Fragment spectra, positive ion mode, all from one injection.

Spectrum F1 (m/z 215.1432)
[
[69.0340,0.03] [C4H5O+],
[70.0654,0.11],
[81.0699,0.04] [C6H9+],
[84.0808,0.03],
[84.9601,0.05],
[86.0602,0.04],
[86.0965,0.06],
[91.0542,0.04] [C7H7+],
[105.0705,0.04] [C8H9+],
[119.0857,0.04] [C9H11+],
[121.0649,0.11] [C8H9O+],
[131.0860,0.10] [C10H11+],
[133.1014,0.06] [C10H13+],
[135.0807,0.11] [C9H11O+],
[145.1016,0.14] [C11H13+],
[147.0801,0.05] [C10H11O+],
[155.0856,0.06] [C12H11+],
[157.1020,0.05],
[159.0801,0.65] [C11H11O+],
[160.0857,0.03],
[171.1170,0.05] [C13H15+],
[172.0759,0.04],
[173.0962,0.29] [C12H13O+],
[173.1327,0.05] [C13H17+],
[187.1122,0.10] [C13H15O+],
[187.1486,0.15] [C14H19+],
[197.1325,0.17] [C15H17+],
[215.1431,1.00] [C15H19O+ precursor]
]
Level 4: C15H19O+. Eluted at 177 s.

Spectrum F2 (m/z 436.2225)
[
[56.0328,0.04],
[70.0654,0.06] [C4H8N+],
[72.0809,0.22] [C4H10N+],
[84.0808,0.17] [C5H10N+],
[108.1122,0.04],
[110.0708,0.05] [C5H8N3+],
[112.0228,0.05],
[119.0493,0.05] [C8H7O+],
[145.0289,0.07] [C9H5O2+],
[146.0364,0.18] [C9H6O2+•],
[265.0856,0.08] [C17H13O3+],
[290.0800,0.09] [C18H12NO3+],
[291.0647,0.20] [C18H11O4+],
[293.0818,0.06] [C18H13O4+],
[320.1295,0.07],
[348.1227,0.76] [C21H18NO4+],
[362.1355,0.06],
[393.7489,0.05],
[418.2134,0.06] [C25H28N3O3+],
[419.1948,0.40] [C25H27N2O4+],
[436.2234,1.00] [C25H30N3O4+ precursor]
]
Ion C25H30N3O4+, likely [M+H]+ of C25H29N3O4; structure open. Eluted at 184 s.
Structure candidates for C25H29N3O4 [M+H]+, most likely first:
Cadabicine, O=C1C=Cc2ccc(O)c(c2)Oc2ccc(cc2)C=CC(=O)NCCCNCCCCN1, p=0.22
O=C1C=Cc2ccc(cc2)Oc2cc(ccc2O)C=CC(=O)NCCCNCCCCN1 (in silico), p=0.06
not listed, p=0.72

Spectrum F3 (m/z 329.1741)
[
[70.0654,0.07],
[81.0699,0.22] [C6H9+],
[84.0807,0.13],
[85.0646,0.07] [C5H9O+],
[86.0965,0.09],
[93.0698,0.13] [C7H9+],
[95.0857,0.10] [C7H11+],
[100.0757,0.10],
[105.0696,0.10] [C8H9+],
[107.0856,0.13] [C8H11+],
[125.0961,0.09] [C8H13O+],
[132.0421,0.10],
[143.0846,0.07] [C11H11+],
[159.0801,0.07] [C11H11O+],
[159.1172,0.09] [C12H15+],
[173.0959,0.08] [C12H13O+],
[175.1108,0.08] [C12H15O+],
[191.0555,0.14],
[225.1281,0.08] [C16H17O+],
[255.1742,0.10] [C18H23O+],
[265.1584,0.29] [C19H21O+],
[266.1986,0.09],
[283.1681,0.67] [C19H23O2+],
[301.1798,0.22] [C19H25O3+],
[311.0938,0.08],
[311.1629,0.22] [C20H23O3+],
[311.1981,0.10],
[329.1762,1.00] [C20H25O4+ precursor]
]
Formula only (level 4): ion C20H25O4+; adduct uncertain. Eluted at 185 s.

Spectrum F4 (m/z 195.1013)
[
[58.0656,0.27],
[67.0544,0.06] [C5H7+],
[71.9519,0.13],
[72.9373,0.06],
[79.0543,0.04] [C6H7+],
[81.0699,0.21] [C6H9+],
[93.0696,0.18] [C7H9+],
[95.0854,0.17] [C7H11+],
[107.0489,0.12] [C7H7O+],
[107.0853,0.05] [C8H11+],
[108.0806,0.04],
[113.9636,0.50],
[125.0593,0.05] [C7H9O2+],
[131.0852,0.06] [C10H11+],
[131.9739,0.18],
[135.0439,1.00] [C8H7O2+],
[135.0802,0.04] [C9H11O+],
[135.1164,0.23],
[136.0475,0.15],
[149.0961,0.06] [C10H13O+],
[149.1323,0.05],
[153.0545,0.06] [C8H9O3+],
[159.1171,0.05],
[177.1268,0.06],
[195.1011,0.15] [C11H15O3+ precursor]
]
Composition C11H15O3+; not identified further. Eluted at 186 s.

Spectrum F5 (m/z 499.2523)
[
[70.0654,0.23] [C4H8N+],
[72.0807,0.06] [C4H10N+],
[84.0807,0.08] [C5H10N+],
[86.0963,0.08] [C5H12N+],
[102.0238,0.07],
[110.0714,0.41] [C5H8N3+],
[150.1483,0.05],
[156.0766,0.33] [C6H10N3O2+],
[177.0551,0.10] [C10H9O3+],
[188.0686,0.08] [C9H11NNaO2+],
[211.1050,0.07] [C8H16N2NaO3+],
[215.1014,0.07] [C9H15N2O4+],
[218.9391,0.08],
[280.8933,0.05],
[312.1680,0.07] [C16H23N3NaO2+],
[322.2133,0.08],
[358.1744,0.37],
[392.9269,0.05],
[398.2113,0.05],
[402.1999,0.28],
[411.0931,0.06],
[455.2276,0.32],
[480.2694,0.25],
[481.2771,0.10],
[499.2502,1.00] [C24H36N4NaO6+ precursor]
]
Ion C24H36N4NaO6+, likely [M+Na]+ of C24H36N4O6; structure open. Eluted at 187 s.
Structure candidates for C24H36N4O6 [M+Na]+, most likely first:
CCC(C)C(N)C(=O)NC(C(=O)NC(Cc1ccccc1)C(=O)N1CCCC1C(=O)O)C(C)O (in silico), p=0.10
CCC(C)C(NC(=O)C(N)C(C)O)C(=O)NC(Cc1ccccc1)C(=O)N1CCCC1C(=O)O (in silico), p=0.04
not listed, p=0.86

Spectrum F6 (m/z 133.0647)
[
[72.9372,0.03],
[79.0543,0.03] [C6H7+],
[86.0965,0.07],
[91.0541,0.15] [C7H7+],
[103.0538,0.02] [C8H7+],
[105.0697,0.58] [C8H9+],
[133.0646,1.00] [C9H9O+ precursor]
]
C9H8O, seen as [M+H]+. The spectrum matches cinnamaldehyde, O=CC=Cc1ccccc1 (MSI level 2). Class: Cinnamaldehydes. Eluted at 193 s.

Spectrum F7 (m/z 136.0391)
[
[67.0545,0.04],
[68.0131,0.04] [C3H2NO+],
[79.0543,0.07],
[80.0496,0.04] [C5H6N+],
[81.0335,0.08] [C5H5O+],
[81.0699,0.03],
[91.0542,0.06],
[93.0696,0.07],
[95.0854,0.03],
[107.0490,0.01],
[107.0856,0.07],
[108.0442,0.31] [C6H6NO+],
[108.0885,0.01],
[109.1008,0.02],
[136.0391,1.00] [C7H6NO2+ precursor]
]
Composition C7H6NO2+; not identified further. Eluted at 216 s.

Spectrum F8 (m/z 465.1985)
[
[67.0544,0.05] [C5H7+],
[83.0491,0.04] [C5H7O+],
[110.0710,0.21],
[120.0804,0.05] [C8H10N+],
[147.1157,0.04] [C11H15+],
[156.0766,0.15],
[180.1010,0.05] [C10H14NO2+],
[338.4212,0.04],
[465.1977,1.00] [C24H30N2NaO6+ precursor]
]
Ion C24H30N2NaO6+, likely [M+Na]+ of C24H30N2O6; structure open. Class: Cinnamic acids and derivatives. This ion alone may not settle the call. Eluted at 217 s.

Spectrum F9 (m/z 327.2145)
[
[55.0549,0.08] [C4H7+],
[67.0548,0.23] [C5H7+],
[79.0544,0.10] [C6H7+],
[81.0699,0.43] [C6H9+],
[84.0809,0.10],
[91.0544,0.08] [C7H7+],
[93.0700,0.22] [C7H9+],
[95.0493,0.20] [C6H7O+],
[95.0856,0.21] [C7H11+],
[97.1008,0.08] [C7H13+],
[99.0804,0.12] [C6H11O+],
[107.0493,0.09] [C7H7O+],
[107.0856,0.24] [C8H11+],
[109.0647,0.36] [C7H9O+],
[119.0857,0.09] [C9H11+],
[123.0801,0.45] [C8H11O+],
[125.0962,0.09] [C8H13O+],
[137.0967,0.12] [C9H13O+],
[145.1008,0.11] [C11H13+],
[148.0728,0.09],
[149.0965,0.28] [C10H13O+],
[159.1178,0.09],
[161.0963,0.09] [C11H13O+],
[163.1121,0.08] [C11H15O+],
[202.0832,0.39],
[273.1862,0.28],
[291.1950,0.99] [C18H27O3+],
[327.2155,1.00] [C18H31O5+ precursor]
]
Composition C18H31O5+; not identified further. Eluted at 222 s.

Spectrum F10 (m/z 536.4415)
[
[58.0657,0.04] [C3H8N+],
[72.0810,0.14] [C4H10N+],
[84.0809,0.07] [C5H10N+],
[107.0856,0.04] [C8H11+],
[121.1007,0.04] [C9H13+],
[194.1939,0.03],
[204.1235,0.03] [C9H18NO4+],
[394.3099,0.06],
[430.3343,0.04],
[453.0451,0.04],
[465.3770,0.06],
[480.4851,0.04],
[482.8194,0.04],
[518.4281,0.05],
[519.4141,0.14] [C31H55N2O4+],
[536.4430,1.00] [C31H58N3O4+ precursor]
]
Composition C31H58N3O4+; not identified further. Eluted at 226 s.

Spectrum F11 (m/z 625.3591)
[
[55.0546,0.04] [C4H7+],
[83.0855,0.08] [C6H11+],
[126.0923,0.04],
[180.1018,0.10] [C10H14NO2+],
[231.1111,0.05],
[246.1026,0.04] [C16H12N3+],
[270.1388,0.04],
[285.1579,0.05],
[287.1317,0.05],
[301.1544,0.28] [C17H21N2O3+],
[308.7880,0.05],
[329.1501,0.05] [C18H21N2O4+],
[343.1652,0.40] [C19H23N2O4+],
[344.1723,0.87] [C19H24N2O4+•],
[468.2487,1.00] [C26H34N3O5+],
[469.2507,0.16],
[474.5320,0.05],
[593.3292,0.51],
[594.3323,0.06]
]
Ion C34H49N4O7+, likely [M+H]+ of C34H48N4O7; structure open. Class: Tetrapyrroles and derivatives. Eluted at 231 s.

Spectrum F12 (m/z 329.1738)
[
[145.1009,0.07],
[159.0804,0.04],
[161.0592,0.08] [C10H9O2+],
[201.0908,1.00] [C13H13O2+],
[213.0905,0.11] [C14H13O2+],
[227.1063,0.11] [C15H15O2+],
[283.1685,0.11] [C19H23O2+],
[329.1751,0.42] [C20H25O4+ precursor]
]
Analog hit: 1,4a-dimethyl-9-oxo-7-propan-2-yl-3,4,10,10a-tetrahydro-2H-phenanthrene-1-carboxylic acid | CC(C)c1ccc2c(c1)C(=O)CC1C(C)(C(=O)O)CCCC21C | [M+H]+ | delta +13.9793 | +O -H2. Likely C20H24O4, observed as [M+H]+. The scaffold is a hypothesis. Eluted at 238 s.

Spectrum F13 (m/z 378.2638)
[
[67.0546,0.03] [C5H7+],
[81.0702,0.02] [C6H9+],
[84.0807,0.02] [C5H10N+],
[95.0855,0.04] [C7H11+],
[105.0699,0.02] [C8H9+],
[109.1014,0.03] [C8H13+],
[145.1006,0.04] [C11H13+],
[260.2010,0.05] [C17H26NO+],
[278.2099,0.05] [C17H28NO2+],
[378.2637,1.00] [C22H36NO4+ precursor]
]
Composition C22H36NO4+; not identified further. Eluted at 246 s.

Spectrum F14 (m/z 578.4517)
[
[72.0811,0.04] [C4H10N+],
[100.0755,0.67] [C5H10NO+],
[171.1487,0.04] [C9H19N2O+],
[188.1750,0.03] [C9H22N3O+],
[524.4210,0.03] [C33H54N3O2+],
[542.4335,0.13] [C33H56N3O3+],
[560.4427,0.12],
[578.4518,1.00] [C33H60N3O5+ precursor]
]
Level 3: C33H59N3O5 | [M+H]+ | N-acetyl-spermidine-CA or isomer | CC(=O)NCCCCNCCCNC(=O)CCC(C)C1CCC2C3C(O)CC4CC(O)CCC4(C)C3CC(O)C12C. Eluted at 247 s.

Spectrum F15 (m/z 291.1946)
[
[67.0545,0.08] [C5H7+],
[69.0700,0.06] [C5H9+],
[79.0542,0.07] [C6H7+],
[81.0699,0.14] [C6H9+],
[91.0539,0.06] [C7H7+],
[93.0699,0.09] [C7H9+],
[95.0855,0.08] [C7H11+],
[105.0696,0.07] [C8H9+],
[107.0851,0.06] [C8H11+],
[109.0646,0.05] [C7H9O+],
[109.1006,0.06] [C8H13+],
[117.0695,0.07] [C9H9+],
[119.0855,0.11] [C9H11+],
[121.1008,0.06],
[123.0801,0.07] [C8H11O+],
[131.0858,0.10] [C10H11+],
[133.1009,0.06] [C10H13+],
[135.0801,0.11] [C9H11O+],
[145.1007,0.11] [C11H13+],
[147.0798,0.08] [C10H11O+],
[149.0960,0.09],
[161.0959,0.06] [C11H13O+],
[163.1112,0.05] [C11H15O+],
[165.0907,0.06],
[175.1112,0.06] [C12H15O+],
[245.1896,0.05] [C17H25O+],
[273.1842,0.21] [C18H25O2+],
[291.1945,1.00] [C18H27O3+ precursor]
]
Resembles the [M+H-H2O]+ spectrum of Prostaglandin A1 (CCCCCC(O)C=CC1C=CC(=O)C1CCCCCCC(=O)O, m/z 319.2268); the precursor differs by -C2H4. Ion formula C18H27O3+. The formula is firmer than the structure. Eluted at 247 s.

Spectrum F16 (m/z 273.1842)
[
[67.0547,0.05] [C5H7+],
[69.0703,0.04] [C5H9+],
[81.0700,0.10] [C6H9+],
[91.0541,0.07] [C7H7+],
[93.0701,0.10] [C7H9+],
[95.0854,0.06] [C7H11+],
[105.0697,0.06] [C8H9+],
[107.0856,0.04] [C8H11+],
[117.0696,0.05] [C9H9+],
[119.0852,0.04] [C9H11+],
[121.1012,0.04] [C9H13+],
[131.0855,0.18] [C10H11+],
[133.1012,0.05] [C10H13+],
[143.0862,0.04] [C11H11+],
[145.1010,0.15] [C11H13+],
[147.0799,0.06] [C10H11O+],
[147.1168,0.04] [C11H15+],
[153.0181,0.16],
[157.1013,0.12] [C12H13+],
[159.1173,0.12] [C12H15+],
[161.0959,0.12] [C11H13O+],
[171.1166,0.12] [C13H15+],
[173.0964,0.04] [C12H13O+],
[173.1327,0.05] [C13H17+],
[227.1810,0.04],
[237.1640,0.05] [C18H21+],
[255.1740,0.17] [C18H23O+],
[273.1844,1.00] [C18H25O2+ precursor]
]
Composition C18H25O2+; not identified further. Co-elutes with F15, which gives this ion as a fragment: possibly formed in the source. Eluted at 247 s.

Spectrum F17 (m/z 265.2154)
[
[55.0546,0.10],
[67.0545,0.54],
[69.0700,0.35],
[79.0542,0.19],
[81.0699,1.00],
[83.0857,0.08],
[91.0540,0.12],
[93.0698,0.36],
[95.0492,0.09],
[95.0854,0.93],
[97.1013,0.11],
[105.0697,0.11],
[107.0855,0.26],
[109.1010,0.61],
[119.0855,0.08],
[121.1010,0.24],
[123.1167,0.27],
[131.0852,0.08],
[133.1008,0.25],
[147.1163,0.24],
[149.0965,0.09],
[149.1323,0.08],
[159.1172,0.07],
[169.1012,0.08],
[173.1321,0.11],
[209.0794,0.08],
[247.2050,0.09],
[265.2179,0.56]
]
No confident match or formula. Eluted at 258 s.

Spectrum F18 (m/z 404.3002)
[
[86.0600,0.21],
[104.0704,1.00],
[204.1587,0.08] [C10H22NO3+],
[404.3020,0.10] [C21H42NO6+ precursor]
]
Best ion formula, uncertain: C21H42NO6+. This ion alone may not settle the call. Eluted at 263 s.

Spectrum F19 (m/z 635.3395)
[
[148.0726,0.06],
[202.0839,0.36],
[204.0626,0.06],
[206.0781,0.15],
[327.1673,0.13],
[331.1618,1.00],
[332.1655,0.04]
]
Not annotated. Eluted at 264 s.

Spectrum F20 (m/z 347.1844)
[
[80.9952,0.12],
[81.0702,0.19] [C6H9+],
[95.0854,0.20] [C7H11+],
[105.0699,0.13] [C8H9+],
[107.0854,0.44] [C8H11+],
[133.1005,0.18] [C10H13+],
[171.1170,0.16] [C13H15+],
[176.1857,0.13],
[180.1017,0.95],
[195.1012,0.15] [C11H15O3+],
[229.0513,0.21],
[230.0437,0.26],
[237.1646,0.15] [C18H21+],
[255.1752,0.24] [C18H23O+],
[269.9193,0.16],
[301.1806,1.00] [C19H25O3+],
[329.1729,0.47] [C20H25O4+],
[329.2116,0.18],
[347.1845,1.00] [C20H27O5+ precursor]
]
Composition C20H27O5+; not identified further. Eluted at 266 s.

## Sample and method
Organism: Mus musculus
Mass spectrometer: Q Exactive
Method: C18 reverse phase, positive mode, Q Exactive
Treatment: BBS (control)
Latitude and longitude as deposited: 42.06 N, 87.67 W
Strain: C57BL/6N
Time: surgery
Sleep: ad libitum
Material: stool
Extract: methanol-water (1:1)
Project: ONR Primary - Stool
Keywords: sleep, GNPS, ONR, Stool, Metabolomics
